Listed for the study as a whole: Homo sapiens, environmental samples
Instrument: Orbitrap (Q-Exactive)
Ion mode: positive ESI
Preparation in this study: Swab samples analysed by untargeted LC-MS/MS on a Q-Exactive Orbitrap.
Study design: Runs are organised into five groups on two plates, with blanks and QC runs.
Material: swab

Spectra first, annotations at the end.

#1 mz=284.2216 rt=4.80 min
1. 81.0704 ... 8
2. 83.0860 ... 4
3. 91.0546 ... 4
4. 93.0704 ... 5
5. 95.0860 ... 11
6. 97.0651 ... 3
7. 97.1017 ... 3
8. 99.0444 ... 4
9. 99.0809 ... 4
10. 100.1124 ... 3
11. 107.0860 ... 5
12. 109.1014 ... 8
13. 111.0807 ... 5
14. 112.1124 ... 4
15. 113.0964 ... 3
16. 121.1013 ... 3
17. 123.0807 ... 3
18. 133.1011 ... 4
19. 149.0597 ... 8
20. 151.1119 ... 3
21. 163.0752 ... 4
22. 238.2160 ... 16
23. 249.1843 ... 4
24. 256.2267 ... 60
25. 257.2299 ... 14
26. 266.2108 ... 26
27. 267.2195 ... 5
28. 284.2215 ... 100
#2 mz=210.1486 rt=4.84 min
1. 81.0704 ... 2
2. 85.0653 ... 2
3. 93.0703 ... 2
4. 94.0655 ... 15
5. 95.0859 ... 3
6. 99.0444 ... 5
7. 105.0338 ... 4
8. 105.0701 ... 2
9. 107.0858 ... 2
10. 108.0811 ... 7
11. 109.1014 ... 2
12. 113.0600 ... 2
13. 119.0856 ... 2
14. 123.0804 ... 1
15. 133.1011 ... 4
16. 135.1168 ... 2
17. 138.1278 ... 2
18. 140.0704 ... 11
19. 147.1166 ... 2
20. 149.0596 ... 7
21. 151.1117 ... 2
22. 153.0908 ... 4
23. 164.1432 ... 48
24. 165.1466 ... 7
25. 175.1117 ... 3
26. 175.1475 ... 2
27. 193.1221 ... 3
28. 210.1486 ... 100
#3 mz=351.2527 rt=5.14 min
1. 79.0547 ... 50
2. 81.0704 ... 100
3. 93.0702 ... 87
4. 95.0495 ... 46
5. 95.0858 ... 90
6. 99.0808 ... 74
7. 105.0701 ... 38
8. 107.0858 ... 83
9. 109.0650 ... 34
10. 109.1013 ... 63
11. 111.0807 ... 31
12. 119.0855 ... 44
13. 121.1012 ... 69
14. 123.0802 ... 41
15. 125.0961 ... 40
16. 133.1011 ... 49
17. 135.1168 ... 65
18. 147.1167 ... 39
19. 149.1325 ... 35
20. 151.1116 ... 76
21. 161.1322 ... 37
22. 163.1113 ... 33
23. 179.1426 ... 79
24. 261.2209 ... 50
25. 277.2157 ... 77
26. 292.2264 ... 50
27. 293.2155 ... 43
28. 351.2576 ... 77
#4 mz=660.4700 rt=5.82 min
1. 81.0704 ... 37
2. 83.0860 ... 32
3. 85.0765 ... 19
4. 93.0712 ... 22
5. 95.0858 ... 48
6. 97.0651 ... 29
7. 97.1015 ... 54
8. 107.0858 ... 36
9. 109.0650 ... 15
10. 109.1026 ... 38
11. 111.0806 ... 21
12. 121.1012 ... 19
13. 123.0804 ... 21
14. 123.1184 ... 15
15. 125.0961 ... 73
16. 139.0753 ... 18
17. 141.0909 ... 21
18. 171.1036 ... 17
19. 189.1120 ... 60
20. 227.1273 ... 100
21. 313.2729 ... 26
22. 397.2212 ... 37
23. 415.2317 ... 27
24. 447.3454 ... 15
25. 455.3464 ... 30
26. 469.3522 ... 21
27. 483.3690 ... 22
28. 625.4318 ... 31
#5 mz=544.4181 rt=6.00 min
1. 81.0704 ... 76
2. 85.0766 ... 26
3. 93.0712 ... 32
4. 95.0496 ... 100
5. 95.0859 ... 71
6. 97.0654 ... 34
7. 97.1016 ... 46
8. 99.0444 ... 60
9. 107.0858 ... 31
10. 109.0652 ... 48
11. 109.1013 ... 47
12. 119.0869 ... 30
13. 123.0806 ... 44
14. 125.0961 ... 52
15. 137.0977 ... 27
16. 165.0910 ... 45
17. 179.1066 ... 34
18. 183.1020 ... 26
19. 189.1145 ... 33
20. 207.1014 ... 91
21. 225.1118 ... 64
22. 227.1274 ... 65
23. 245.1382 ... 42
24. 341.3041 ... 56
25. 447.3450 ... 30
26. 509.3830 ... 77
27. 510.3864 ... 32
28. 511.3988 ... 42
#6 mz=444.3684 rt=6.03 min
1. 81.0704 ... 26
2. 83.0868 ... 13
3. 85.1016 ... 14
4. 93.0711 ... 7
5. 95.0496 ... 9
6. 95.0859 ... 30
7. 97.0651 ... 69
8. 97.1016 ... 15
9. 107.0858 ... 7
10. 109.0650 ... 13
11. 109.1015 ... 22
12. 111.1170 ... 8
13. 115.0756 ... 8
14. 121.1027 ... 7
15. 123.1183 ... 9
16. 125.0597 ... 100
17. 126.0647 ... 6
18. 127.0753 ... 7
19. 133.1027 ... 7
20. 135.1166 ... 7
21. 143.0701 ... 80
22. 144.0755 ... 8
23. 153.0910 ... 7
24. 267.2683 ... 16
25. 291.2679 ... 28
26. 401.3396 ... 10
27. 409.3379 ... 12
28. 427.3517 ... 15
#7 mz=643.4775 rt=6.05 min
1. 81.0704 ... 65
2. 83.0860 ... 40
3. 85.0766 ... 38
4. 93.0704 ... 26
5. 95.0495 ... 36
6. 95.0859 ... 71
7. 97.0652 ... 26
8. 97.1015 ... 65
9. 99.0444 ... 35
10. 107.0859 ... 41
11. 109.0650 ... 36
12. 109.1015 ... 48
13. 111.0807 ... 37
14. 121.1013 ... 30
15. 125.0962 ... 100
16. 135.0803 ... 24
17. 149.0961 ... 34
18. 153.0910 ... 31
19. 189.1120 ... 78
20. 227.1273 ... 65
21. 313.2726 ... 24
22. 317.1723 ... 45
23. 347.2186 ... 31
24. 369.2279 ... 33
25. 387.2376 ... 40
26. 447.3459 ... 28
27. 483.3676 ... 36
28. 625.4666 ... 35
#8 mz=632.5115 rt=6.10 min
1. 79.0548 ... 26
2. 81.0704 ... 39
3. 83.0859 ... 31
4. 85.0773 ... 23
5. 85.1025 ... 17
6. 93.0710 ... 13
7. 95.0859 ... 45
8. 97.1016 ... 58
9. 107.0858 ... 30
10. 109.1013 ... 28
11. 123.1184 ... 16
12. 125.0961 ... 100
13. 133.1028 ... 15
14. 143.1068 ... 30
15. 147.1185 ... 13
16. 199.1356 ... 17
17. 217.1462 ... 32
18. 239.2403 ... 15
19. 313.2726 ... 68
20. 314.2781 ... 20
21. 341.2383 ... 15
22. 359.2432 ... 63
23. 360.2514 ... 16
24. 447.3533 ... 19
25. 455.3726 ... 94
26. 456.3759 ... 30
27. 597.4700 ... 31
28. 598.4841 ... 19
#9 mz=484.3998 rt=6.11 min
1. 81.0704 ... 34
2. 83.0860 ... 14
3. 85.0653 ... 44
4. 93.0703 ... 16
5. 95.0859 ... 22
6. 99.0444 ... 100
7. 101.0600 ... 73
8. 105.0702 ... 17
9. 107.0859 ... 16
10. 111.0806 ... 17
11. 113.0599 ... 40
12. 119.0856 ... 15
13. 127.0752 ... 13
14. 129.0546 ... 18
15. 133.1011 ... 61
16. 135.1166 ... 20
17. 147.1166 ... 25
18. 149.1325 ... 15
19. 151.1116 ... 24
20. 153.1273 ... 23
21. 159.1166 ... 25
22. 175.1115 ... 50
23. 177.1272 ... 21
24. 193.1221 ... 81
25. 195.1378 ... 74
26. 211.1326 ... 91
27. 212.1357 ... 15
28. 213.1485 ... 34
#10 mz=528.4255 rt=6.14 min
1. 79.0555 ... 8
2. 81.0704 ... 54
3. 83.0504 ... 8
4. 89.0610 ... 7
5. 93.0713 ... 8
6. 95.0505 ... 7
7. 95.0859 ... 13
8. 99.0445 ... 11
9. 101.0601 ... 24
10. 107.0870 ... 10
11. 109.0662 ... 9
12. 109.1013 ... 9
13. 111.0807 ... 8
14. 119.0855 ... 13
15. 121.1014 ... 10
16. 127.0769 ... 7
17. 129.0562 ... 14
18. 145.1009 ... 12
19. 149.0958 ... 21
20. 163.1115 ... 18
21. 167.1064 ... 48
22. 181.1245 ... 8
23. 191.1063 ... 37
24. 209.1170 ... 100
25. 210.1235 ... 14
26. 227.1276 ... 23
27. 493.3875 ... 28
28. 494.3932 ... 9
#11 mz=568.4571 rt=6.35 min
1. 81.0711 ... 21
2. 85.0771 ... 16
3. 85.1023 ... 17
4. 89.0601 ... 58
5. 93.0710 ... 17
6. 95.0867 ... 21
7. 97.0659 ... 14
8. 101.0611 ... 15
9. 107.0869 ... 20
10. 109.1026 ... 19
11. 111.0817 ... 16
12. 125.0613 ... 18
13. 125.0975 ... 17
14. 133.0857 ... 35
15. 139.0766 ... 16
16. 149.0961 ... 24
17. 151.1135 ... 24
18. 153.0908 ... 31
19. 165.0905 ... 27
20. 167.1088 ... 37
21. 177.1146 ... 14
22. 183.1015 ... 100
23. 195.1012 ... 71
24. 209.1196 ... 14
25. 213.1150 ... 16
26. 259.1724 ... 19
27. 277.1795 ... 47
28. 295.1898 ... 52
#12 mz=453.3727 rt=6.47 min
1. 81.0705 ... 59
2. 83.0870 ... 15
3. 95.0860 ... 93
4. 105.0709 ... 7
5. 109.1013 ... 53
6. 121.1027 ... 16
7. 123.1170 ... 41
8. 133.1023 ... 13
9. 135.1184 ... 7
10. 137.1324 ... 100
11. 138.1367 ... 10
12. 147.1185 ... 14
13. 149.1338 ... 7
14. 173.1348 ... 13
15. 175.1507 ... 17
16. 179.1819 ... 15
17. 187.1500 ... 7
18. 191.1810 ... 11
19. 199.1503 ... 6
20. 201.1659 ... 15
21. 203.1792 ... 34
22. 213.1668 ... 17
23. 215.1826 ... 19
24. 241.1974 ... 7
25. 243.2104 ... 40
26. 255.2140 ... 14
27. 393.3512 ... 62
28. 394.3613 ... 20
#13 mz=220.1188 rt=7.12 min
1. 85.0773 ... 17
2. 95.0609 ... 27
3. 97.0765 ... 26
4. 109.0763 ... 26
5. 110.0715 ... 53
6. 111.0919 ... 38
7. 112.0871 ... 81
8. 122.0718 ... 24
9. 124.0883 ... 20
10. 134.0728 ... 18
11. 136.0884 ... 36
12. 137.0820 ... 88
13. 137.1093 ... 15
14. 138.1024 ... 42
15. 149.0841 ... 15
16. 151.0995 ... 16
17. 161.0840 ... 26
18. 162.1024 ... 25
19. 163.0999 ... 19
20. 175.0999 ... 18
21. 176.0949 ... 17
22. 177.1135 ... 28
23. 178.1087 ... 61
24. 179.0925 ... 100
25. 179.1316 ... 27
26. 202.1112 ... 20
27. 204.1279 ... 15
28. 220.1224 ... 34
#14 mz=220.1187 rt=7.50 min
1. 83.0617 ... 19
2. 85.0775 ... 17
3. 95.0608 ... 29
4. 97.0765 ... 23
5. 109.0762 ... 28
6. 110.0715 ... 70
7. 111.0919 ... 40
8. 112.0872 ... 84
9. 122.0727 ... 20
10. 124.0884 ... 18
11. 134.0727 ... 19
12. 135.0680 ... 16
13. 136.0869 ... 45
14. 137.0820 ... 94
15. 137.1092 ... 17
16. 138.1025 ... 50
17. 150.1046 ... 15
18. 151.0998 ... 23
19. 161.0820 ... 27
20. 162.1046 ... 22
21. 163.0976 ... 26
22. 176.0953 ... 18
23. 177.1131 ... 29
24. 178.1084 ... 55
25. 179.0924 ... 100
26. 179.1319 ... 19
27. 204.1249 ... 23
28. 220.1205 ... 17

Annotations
1 (284.2216): Ion formula C16H30NO3+; adduct and structure open.
Assigned peaks: m/z 284.2215 precursor | m/z 266.2108 C16H28NO2+ (H2O lost) | m/z 256.2267 C15H30NO2+ (CO lost) | m/z 249.1843 C16H25O2+ (H2O + NH3 lost) | m/z 238.2160 C15H28NO+ (CH2O2 lost) | m/z 151.1119 C10H15O+ (C6H15NO2 lost) | m/z 149.0597 C9H9O2+ (C7H21NO lost) | m/z 113.0964 C7H13O+ (C9H17NO2 lost) | m/z 112.1124 C7H14N+ (C9H16O3 lost) | m/z 111.0807 C7H11O+ (C9H19NO2 lost) | m/z 109.1014 C8H13+ (C8H17NO3 lost) | m/z 107.0860 C8H11+ (C8H19NO3 lost) | m/z 100.1124 C6H14N+ (C10H16O3 lost) | m/z 99.0809 C6H11O+ (C10H19NO2 lost) | m/z 99.0444 C5H7O2+ (C11H23NO lost) | m/z 97.1017 C7H13+ (C9H17NO3 lost) | m/z 97.0651 C6H9O+ (C10H21NO2 lost) | m/z 95.0860 C7H11+ (C9H19NO3 lost) | m/z 93.0704 C7H9+ (C9H21NO3 lost) | m/z 91.0546 C7H7+ (C9H23NO3 lost) | m/z 83.0860 C6H11+ | m/z 81.0704 C6H9+
2 (210.1486): Ion formula C12H20NO2+; adduct and structure open.
Assigned peaks: m/z 210.1486 precursor | m/z 193.1221 C12H17O2+ (NH3 lost) | m/z 175.1117 C12H15O+ (H2O + NH3 lost) | m/z 164.1432 C11H18N+ (CH2O2 lost) | m/z 140.0704 C7H10NO2+ (C5H10 lost) | m/z 135.1168 C10H15+ (C2H5NO2 lost) | m/z 109.1014 C8H13+ (C4H7NO2 lost) | m/z 108.0811 C7H10N+ (C5H10O2 lost) | m/z 107.0858 C8H11+ (C4H9NO2 lost) | m/z 105.0338 C7H5O+ (C5H15NO lost) | m/z 99.0444 C5H7O2+ (C7H13N lost) | m/z 95.0859 C7H11+ (C5H9NO2 lost) | m/z 94.0655 C6H8N+ (C6H12O2 lost) | m/z 93.0703 C7H9+ (C5H11NO2 lost) | m/z 85.0653 C5H9O+ (C7H11NO lost) | m/z 81.0704 C6H9+ (C6H11NO2 lost)
3 (351.2527): Level 3: related to FA 18:3;O, with +C3H4O (+56.0262 Da). So [M+H]+ of C21H34O4. The formula is firmer than the structure.
Assigned peaks: m/z 277.2157 C18H29O2+ (C3H6O2 lost) | m/z 179.1426 C12H19O+ (C9H16O3 lost) | m/z 163.1113 C11H15O+ (C10H20O3 lost) | m/z 161.1322 C12H17+ (C9H18O4 lost) | m/z 151.1116 C10H15O+ | m/z 149.1325 C11H17+ | m/z 147.1167 C11H15+ | m/z 135.1168 C10H15+ | m/z 119.0855 C9H11+ | m/z 111.0807 C7H11O+ | m/z 109.1013 C8H13+ | m/z 109.0650 C7H9O+ | m/z 107.0858 C8H11+ | m/z 105.0701 C8H9+ | m/z 99.0808 C6H11O+ | m/z 95.0858 C7H11+ | m/z 95.0495 C6H7O+ | m/z 93.0702 C7H9+ | m/z 81.0704 C6H9+ | m/z 79.0547 C6H7+
4 (660.4700): Ion C35H66NO10+, likely [M+NH4]+ of C35H62O10; structure open.
Assigned peaks: m/z 625.4318 C35H61O9+ (H2O + NH3 lost) | m/z 483.3690 C28H51O6+ (C7H15NO4 lost) | m/z 469.3522 C27H49O6+ (C8H17NO4 lost) | m/z 415.2317 C21H35O8+ | m/z 313.2729 C19H37O3+ | m/z 227.1273 C12H19O4+ | m/z 189.1120 C9H17O4+ | m/z 171.1036 C12H13N+• | m/z 141.0909 C8H13O2+ | m/z 139.0753 C8H11O2+ | m/z 111.0806 C7H11O+ | m/z 109.0650 C7H9O+ | m/z 107.0858 C8H11+ | m/z 97.1015 C7H13+ | m/z 97.0651 C6H9O+ | m/z 95.0858 C7H11+ | m/z 83.0860 C6H11+ | m/z 81.0704 C6H9+
5 (544.4181): Ion formula C30H58NO7+; adduct and structure open.
Assigned peaks: m/z 509.3830 C30H53O6+ (H2O + NH3 lost) | m/z 447.3450 C28H47O4+ (C2H11NO3 lost) | m/z 341.3041 C21H41O3+ | m/z 245.1382 C12H21O5+ | m/z 227.1274 C12H19O4+ | m/z 225.1118 C12H17O4+ | m/z 207.1014 C12H15O3+ | m/z 189.1145 C12H15NO+• | m/z 183.1020 C10H15O3+ | m/z 179.1066 C11H15O2+ | m/z 165.0910 C10H13O2+ | m/z 109.1013 C8H13+ | m/z 109.0652 C7H9O+ | m/z 107.0858 C8H11+ | m/z 99.0444 C5H7O2+ | m/z 97.1016 C7H13+ | m/z 97.0654 C6H9O+ | m/z 95.0859 C7H11+ | m/z 95.0496 C6H7O+ | m/z 81.0704 C6H9+
6 (444.3684): Ion C25H50NO5+, likely [M+NH4]+ of C25H46O5; structure open.
Assigned peaks: m/z 267.2683 C18H35O+ (C7H15NO4 lost) | m/z 143.0701 C7H11O3+ | m/z 135.1166 C10H15+ | m/z 127.0753 C7H11O2+ | m/z 125.0597 C7H9O2+ | m/z 115.0756 C6H11O2+ | m/z 111.1170 C8H15+ | m/z 109.1015 C8H13+ | m/z 109.0650 C7H9O+ | m/z 107.0858 C8H11+ | m/z 97.1016 C7H13+ | m/z 97.0651 C6H9O+ | m/z 95.0859 C7H11+ | m/z 95.0496 C6H7O+ | m/z 85.1016 C6H13+ | m/z 81.0704 C6H9+
7 (643.4775): Ion C36H67O9+, likely [M+H]+ of C36H66O9; structure open.
Assigned peaks: m/z 625.4666 C36H65O8+ (H2O lost) | m/z 483.3676 C28H51O6+ (C8H16O3 lost) | m/z 387.2376 C20H35O7+ | m/z 369.2279 C20H33O6+ | m/z 313.2726 C19H37O3+ | m/z 227.1273 C12H19O4+ | m/z 189.1120 C9H17O4+ | m/z 111.0807 C7H11O+ | m/z 109.1015 C8H13+ | m/z 109.0650 C7H9O+ | m/z 107.0859 C8H11+ | m/z 99.0444 C5H7O2+ | m/z 97.1015 C7H13+ | m/z 97.0652 C6H9O+ | m/z 95.0859 C7H11+ | m/z 95.0495 C6H7O+ | m/z 93.0704 C7H9+ | m/z 83.0860 C6H11+ | m/z 81.0704 C6H9+
8 (632.5115): Ion formula C35H70NO8+; adduct and structure open.
Assigned peaks: m/z 597.4700 C35H65O7+ (H2O + NH3 lost) | m/z 455.3726 C27H51O5+ (C8H19NO3 lost) | m/z 359.2432 C19H35O6+ | m/z 313.2726 C19H37O3+ | m/z 217.1462 C14H19NO+• | m/z 199.1356 C14H17N+• | m/z 143.1068 C8H15O2+ | m/z 109.1013 C8H13+ | m/z 107.0858 C8H11+ | m/z 97.1016 C7H13+ | m/z 95.0859 C7H11+ | m/z 83.0859 C6H11+ | m/z 81.0704 C6H9+ | m/z 79.0548 C6H7+
9 (484.3998): Precursor ion composition C28H54NO5+; no structure assigned.
Assigned peaks: m/z 213.1485 C12H21O3+ | m/z 211.1326 C12H19O3+ | m/z 195.1378 C12H19O2+ | m/z 193.1221 C12H17O2+ | m/z 177.1272 C12H17O+ | m/z 175.1115 C12H15O+ | m/z 159.1166 C12H15+ | m/z 153.1273 C10H17O+ | m/z 151.1116 C10H15O+ | m/z 149.1325 C11H17+ | m/z 147.1166 C11H15+ | m/z 135.1166 C10H15+ | m/z 129.0546 C6H9O3+ | m/z 127.0752 C7H11O2+ | m/z 119.0856 C9H11+ | m/z 113.0599 C6H9O2+ | m/z 111.0806 C7H11O+ | m/z 107.0859 C8H11+ | m/z 105.0702 C8H9+ | m/z 101.0600 C5H9O2+ | m/z 99.0444 C5H7O2+ | m/z 95.0859 C7H11+ | m/z 93.0703 C7H9+ | m/z 85.0653 C5H9O+ | m/z 83.0860 C6H11+ | m/z 81.0704 C6H9+
10 (528.4255): Ion C30H58NO6+, likely [M+NH4]+ of C30H54O6; structure open.
Assigned peaks: m/z 493.3875 C30H53O5+ (H2O + NH3 lost) | m/z 227.1276 C12H19O4+ | m/z 209.1170 C12H17O3+ | m/z 191.1063 C12H15O2+ | m/z 167.1064 C10H15O2+ | m/z 163.1115 C11H15O+ | m/z 145.1009 C11H13+ | m/z 119.0855 C9H11+ | m/z 111.0807 C7H11O+ | m/z 109.1013 C8H13+ | m/z 101.0601 C5H9O2+ | m/z 99.0445 C5H7O2+ | m/z 95.0859 C7H11+ | m/z 81.0704 C6H9+
11 (568.4571): Ion C33H62NO6+, likely [M+NH4]+ of C33H58O6; structure open.
Assigned peaks: m/z 295.1898 C17H27O4+ | m/z 277.1795 C17H25O3+ | m/z 213.1150 C14H15NO+• | m/z 209.1196 C15H15N+• | m/z 195.1012 C11H15O3+ | m/z 183.1015 C10H15O3+ | m/z 165.0905 C10H13O2+
12 (453.3727): Ion formula C31H49O2+; adduct and structure open.
Assigned peaks: m/z 394.3613 C29H46+• | m/z 393.3512 C29H45+ (C2H4O2 lost) | m/z 243.2104 C18H27+ | m/z 203.1792 C15H23+ | m/z 137.1324 C10H17+ | m/z 123.1170 C9H15+ | m/z 109.1013 C8H13+ | m/z 95.0860 C7H11+ | m/z 81.0705 C6H9+
13 (220.1188): Ion formula probably C10H14N5O+.
Assigned peaks: m/z 179.0925 C8H11N4O+ (C2H3N lost) | m/z 178.1087 C8H12N5+ (C2H2O lost) | m/z 162.1024 C9H12N3+ (CH2N2O lost) | m/z 138.1024 C7H12N3+ (C3H2N2O lost) | m/z 137.0820 C6H9N4+ (C4H5NO lost) | m/z 122.0718 C6H8N3+ (C4H6N2O lost) | m/z 112.0871 C5H10N3+ (C5H4N2O lost) | m/z 111.0919 C6H11N2+ (C4H3N3O lost) | m/z 110.0715 C5H8N3+ (C5H6N2O lost) | m/z 109.0763 C6H9N2+ (C4H5N3O lost) | m/z 97.0765 C5H9N2+ (C5H5N3O lost) | m/z 95.0609 C5H7N2+ (C5H7N3O lost)
14 (220.1187): Ion formula probably C10H14N5O+.
Assigned peaks: m/z 220.1205 precursor | m/z 179.0924 C8H11N4O+ (C2H3N lost) | m/z 178.1084 C8H12N5+ (C2H2O lost) | m/z 163.0976 C8H11N4+ (C2H3NO lost) | m/z 161.0820 C8H9N4+ (C2H5NO lost) | m/z 138.1025 C7H12N3+ (C3H2N2O lost) | m/z 137.0820 C6H9N4+ (C4H5NO lost) | m/z 136.0869 C7H10N3+ (C3H4N2O lost) | m/z 112.0872 C5H10N3+ (C5H4N2O lost) | m/z 111.0919 C6H11N2+ (C4H3N3O lost) | m/z 110.0715 C5H8N3+ (C5H6N2O lost) | m/z 109.0762 C6H9N2+ (C4H5N3O lost) | m/z 97.0765 C5H9N2+ (C5H5N3O lost) | m/z 95.0608 C5H7N2+ (C5H7N3O lost)
